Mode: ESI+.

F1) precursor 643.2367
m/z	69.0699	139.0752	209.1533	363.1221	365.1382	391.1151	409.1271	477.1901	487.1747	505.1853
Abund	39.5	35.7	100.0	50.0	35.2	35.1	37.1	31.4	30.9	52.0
label	C5H9+	C8H11O2+	C13H21O2+	C22H19O5+	C22H21O5+	-	C23H21O7+	C28H29O7+	-	C29H29O8+
Annotation?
C33H39O13+; most likely C33H38O13 as [M+H]+. No structure assigned. (p = 0.94). Retention 5.1 min.

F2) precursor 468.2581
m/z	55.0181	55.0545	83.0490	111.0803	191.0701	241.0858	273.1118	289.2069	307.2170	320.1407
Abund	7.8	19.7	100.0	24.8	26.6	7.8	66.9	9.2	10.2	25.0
label	C3H3O+	C4H7+	C5H7O+	C7H11O+	C11H11O3+	C15H13O3+	-	-	-	C21H20O3+•
Identity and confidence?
C24H38NO8+; most likely C24H34O8 as [M+NH4]+. No structure assigned. (p = 0.98). Retention 5.1 min.

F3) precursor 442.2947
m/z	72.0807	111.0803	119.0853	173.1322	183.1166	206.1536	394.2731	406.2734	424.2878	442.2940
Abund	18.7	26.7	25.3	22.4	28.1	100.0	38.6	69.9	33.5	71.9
label	C4H10N+	C7H11O+	C9H11+	C13H17+	C14H15+	C13H20NO+	C26H36NO2+ loss of CH4O2	C27H36NO2+ loss of 2 H2O	-	C27H40NO4+ precursor
Which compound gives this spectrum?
The ion is C27H40NO4+. (p = 0.98). Retention 5.1 min.

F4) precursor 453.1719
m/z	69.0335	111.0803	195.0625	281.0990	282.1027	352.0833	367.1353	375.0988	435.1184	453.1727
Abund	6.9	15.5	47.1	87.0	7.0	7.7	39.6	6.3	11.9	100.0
label	C4H5O+	C7H11O+	C8H12NaO4+	C12H18NaO6+	-	-	C16H24NaO8+ loss of C4H6O2	-	-	C20H30NaO10+ precursor
Which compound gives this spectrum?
C20H30NaO10+; most likely C20H30O10 as [M+Na]+. No structure assigned. (p = 0.94). Retention 5.3 min.
Candidates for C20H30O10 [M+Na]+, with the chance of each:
- 0.51 CC1CC(=O)OC(C)CC(=O)OC(C)CC(=O)OC(C)CC(=O)OC(C)CC(=O)O1
- 0.04 CCC1OC(=O)C(CC)OC(=O)C(CC)OC(=O)C(CC)OC(=O)C(CC)OC1=O
- 0.45 something else

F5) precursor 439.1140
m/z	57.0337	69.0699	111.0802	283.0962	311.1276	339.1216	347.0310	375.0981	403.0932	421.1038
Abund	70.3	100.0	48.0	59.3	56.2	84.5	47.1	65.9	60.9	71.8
label	C3H5O+	C5H9+	C7H11O+	C17H15O4+	C19H19O4+	C20H19O5+ loss of CH5ClO3	-	C20H20ClO5+ loss of CH2O2 + H2O	C21H20ClO6+ loss of 2 H2O	C21H22ClO7+ loss of H2O
Which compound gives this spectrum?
C21H24ClO8+; most likely C21H23ClO8 as [M+H]+. No structure assigned. (p = 0.92). Retention 5.2 min.

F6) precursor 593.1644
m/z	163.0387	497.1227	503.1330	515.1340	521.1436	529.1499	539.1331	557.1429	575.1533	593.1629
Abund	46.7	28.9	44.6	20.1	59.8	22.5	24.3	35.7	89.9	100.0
label	C9H7O3+	C29H21O8+ loss of C2H8O4	C28H23O9+ loss of C3H6O3	C29H23O9+ loss of C2H6O3	C28H25O10+ loss of C3H4O2	C30H25O9+ loss of CH2O2 + H2O	C31H23O9+ loss of 3 H2O	C31H25O10+ loss of 2 H2O	C31H27O11+ loss of H2O	C31H29O12+ precursor
What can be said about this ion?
The ion is C31H29O12+. (p = 1.00). Retention 5.0 min.

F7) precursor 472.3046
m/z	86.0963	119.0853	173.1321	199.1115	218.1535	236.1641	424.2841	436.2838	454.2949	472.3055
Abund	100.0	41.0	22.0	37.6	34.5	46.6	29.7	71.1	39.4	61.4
label	C5H12N+	C9H11+	C13H17+	C14H15O+	C14H20NO+	C14H22NO2+	C27H38NO3+ loss of CH4O2	C28H38NO3+ loss of 2 H2O	C28H40NO4+ loss of H2O	C28H42NO5+ precursor
Annotation?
The ion is C28H42NO5+. (p = 0.99). Retention 4.9 min.

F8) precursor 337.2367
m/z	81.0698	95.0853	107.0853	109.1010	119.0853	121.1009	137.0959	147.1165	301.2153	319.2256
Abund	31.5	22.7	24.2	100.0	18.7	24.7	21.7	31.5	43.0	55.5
label	C6H9+	C7H11+	C8H11+	C8H13+	C9H11+	C9H13+	C9H13O+	C11H15+	C20H29O2+ loss of 2 H2O	C20H31O3+ loss of H2O
Best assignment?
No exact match. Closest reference: FA 18:2;O3 ([M+H-H2O]+ 311.2217), shifted by +26.0157 (+C2H2). That gives C20H33O4+. The scaffold is a hypothesis. Retention 4.9 min.

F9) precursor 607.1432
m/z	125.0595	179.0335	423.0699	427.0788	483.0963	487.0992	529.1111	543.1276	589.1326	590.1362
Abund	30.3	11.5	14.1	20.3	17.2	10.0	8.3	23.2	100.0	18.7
label	C7H9O2+	C9H7O4+	C22H15O9+	C25H15O7+	-	-	C29H21O10+ loss of C2H6O3	C30H23O10+ loss of CH2O2 + H2O	C31H25O12+ loss of H2O	-
Identity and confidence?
C31H27O13+; most likely C31H26O13 as [M+H]+. No structure assigned. (p = 0.99). Retention 4.9 min.

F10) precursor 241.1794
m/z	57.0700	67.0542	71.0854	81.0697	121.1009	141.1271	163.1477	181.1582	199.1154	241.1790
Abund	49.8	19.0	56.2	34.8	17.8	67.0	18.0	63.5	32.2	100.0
label	C4H9+	C5H7+	C5H11+	C6H9+	C9H13+	C9H17O+	C12H19+ loss of C2H6O3	C12H21O+ loss of C2H4O2	-	C14H25O3+ precursor
What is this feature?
The ion is C14H25O3+. (p = 1.00). Retention 5.2 min.

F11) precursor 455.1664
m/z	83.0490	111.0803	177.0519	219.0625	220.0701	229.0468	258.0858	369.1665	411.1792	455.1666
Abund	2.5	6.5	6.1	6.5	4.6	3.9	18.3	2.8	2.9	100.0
label	C5H7O+	C7H11O+	C8H10NaO3+	C10H12NaO4+	C10H13NaO4+•	C11H10NaO4+	C13H15NaO4+•	C20H26NaO5+ loss of C3H2O3	-	C23H28NaO8+ precursor
What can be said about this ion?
C23H28NaO8+; most likely C23H28O8 as [M+Na]+. No structure assigned. (p = 0.99). Retention 5.1 min.

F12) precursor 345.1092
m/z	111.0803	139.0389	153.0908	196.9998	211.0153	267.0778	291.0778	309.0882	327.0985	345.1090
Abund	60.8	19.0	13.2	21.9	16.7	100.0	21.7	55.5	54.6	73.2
label	C7H11O+	C7H7O3+	C9H13O2+	C9H6ClO3+	C10H8ClO3+	C14H16ClO3+ loss of C2H6O3	C16H16ClO3+ loss of 3 H2O	C16H18ClO4+ loss of 2 H2O	C16H20ClO5+ loss of H2O	C16H22ClO6+ precursor
Annotation?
C16H22ClO6+; most likely C16H21ClO6 as [M+H]+. No structure assigned. (p = 0.94). Retention 5.0 min.

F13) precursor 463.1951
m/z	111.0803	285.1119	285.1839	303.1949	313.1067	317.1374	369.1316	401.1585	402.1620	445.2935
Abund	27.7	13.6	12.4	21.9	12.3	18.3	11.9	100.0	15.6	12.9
label	C7H11O+	C17H17O4+	C19H25O2+	C19H27O3+	C18H17O5+	C18H21O5+	C21H21O6+ loss of C3H10O3	C22H25O7+ loss of C2H6O2	-	-
What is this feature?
C24H31O9+; most likely C24H30O9 as [M+H]+. No structure assigned. (p = 0.72). Retention 5.3 min.

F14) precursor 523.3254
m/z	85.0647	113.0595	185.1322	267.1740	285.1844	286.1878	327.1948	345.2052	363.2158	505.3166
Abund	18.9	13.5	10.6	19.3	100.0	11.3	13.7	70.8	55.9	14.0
label	C5H9O+	C6H9O2+	C14H17+	C19H23O+	C19H25O2+	-	-	C21H29O4+	C21H31O5+	C29H45O7+ loss of H2O
Best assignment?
C29H47O8+; most likely C29H46O8 as [M+H]+. No structure assigned. (p = 0.99). Retention 5.0 min.

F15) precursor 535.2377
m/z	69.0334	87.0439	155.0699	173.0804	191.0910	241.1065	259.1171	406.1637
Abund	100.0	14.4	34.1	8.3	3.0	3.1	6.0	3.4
label	C4H5O+	C4H7O2+	C8H11O3+	C8H13O4+	-	-	C12H19O6+	-
Annotation?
Ion formula probably C24H39O13+. (p = 0.87). Retention 4.9 min.

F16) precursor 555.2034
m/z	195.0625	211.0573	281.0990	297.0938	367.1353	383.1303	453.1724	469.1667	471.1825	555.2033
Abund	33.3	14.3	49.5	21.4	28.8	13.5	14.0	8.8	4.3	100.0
label	C8H12NaO4+	C8H12NaO5+	C12H18NaO6+	C12H18NaO7+	C16H24NaO8+	C16H24NaO9+	C20H30NaO10+	C20H30NaO11+ loss of C4H6O2	C20H32NaO11+ loss of C4H4O2	C24H36NaO13+ precursor
Which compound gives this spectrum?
C24H36NaO13+; most likely C24H36O13 as [M+Na]+. No structure assigned. (p = 0.99). Retention 5.1 min.

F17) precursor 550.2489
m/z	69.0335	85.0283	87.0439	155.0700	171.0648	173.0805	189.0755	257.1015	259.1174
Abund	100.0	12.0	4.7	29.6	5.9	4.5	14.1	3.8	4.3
label	C4H5O+	C4H5O2+	C4H7O2+	C8H11O3+	C8H11O4+	C8H13O4+	C8H13O5+	-	C12H19O6+
Best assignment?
C24H40NO13+; most likely C24H36O13 as [M+NH4]+. No structure assigned. Likely class: Carboxylic acids and derivatives. (p = 0.96). Retention 5.1 min.

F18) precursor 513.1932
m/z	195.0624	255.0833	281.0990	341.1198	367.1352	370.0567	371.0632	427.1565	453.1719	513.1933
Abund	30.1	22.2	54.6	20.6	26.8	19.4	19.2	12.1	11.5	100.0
label	C8H12NaO4+	C10H16NaO6+	C12H18NaO6+	C14H22NaO8+	C16H24NaO8+	-	-	C18H28NaO10+ loss of C4H6O2	C20H30NaO10+ loss of C2H4O2	C22H34NaO12+ precursor
What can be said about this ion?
C22H34NaO12+; most likely C22H34O12 as [M+Na]+. No structure assigned. Likely class: Carboxylic acids and derivatives. (p = 0.99). Retention 5.2 min.
Candidates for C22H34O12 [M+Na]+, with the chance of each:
- 0.12 CC(=O)OC(C)CC(=O)OC(C)CC(=O)OC(C)CC(=O)OC(C)CC(=O)OC(C)CC(=O)O (in silico)
- 0.88 something else

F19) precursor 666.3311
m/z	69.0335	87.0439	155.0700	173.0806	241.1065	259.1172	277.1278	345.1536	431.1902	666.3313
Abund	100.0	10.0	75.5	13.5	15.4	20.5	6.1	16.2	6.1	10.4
label	C4H5O+	C4H7O2+	C8H11O3+	C8H13O4+	C12H17O5+	C12H19O6+	C12H21O7+	C16H25O8+	C20H31O10+	C30H52NO15+ precursor
Annotation?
C30H52NO15+; most likely C30H48O15 as [M+NH4]+. No structure assigned. Likely class: Carboxylic acids and derivatives. (p = 0.90). Retention 5.2 min.
Candidates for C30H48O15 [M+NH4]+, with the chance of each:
- 0.22 CCOC(=O)CC(C)OC(=O)CC(C)OC(=O)CC(C)OC(=O)CC(C)OC(=O)CC(C)OC(=O)CC(C)OC(=O)CC(C)O (in silico)
- 0.78 something else

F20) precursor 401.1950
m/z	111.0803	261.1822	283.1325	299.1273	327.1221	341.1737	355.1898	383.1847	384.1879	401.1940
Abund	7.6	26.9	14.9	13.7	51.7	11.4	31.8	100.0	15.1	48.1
label	C7H11O+	-	C18H19O3+	C18H19O4+	C19H19O5+ loss of C4H10O	C21H25O4+ loss of C2H4O2	C22H27O4+ loss of CH2O2	C23H27O5+ loss of H2O	-	C23H29O6+ precursor
What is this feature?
The ion is C23H29O6+. (p = 1.00). Retention 5.2 min.

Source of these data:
Organism: Alternaria
Acquired on: Q Exactive
This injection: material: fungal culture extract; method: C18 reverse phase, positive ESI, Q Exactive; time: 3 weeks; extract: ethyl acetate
Data set: Chemical and Genetic Fungal Diversity
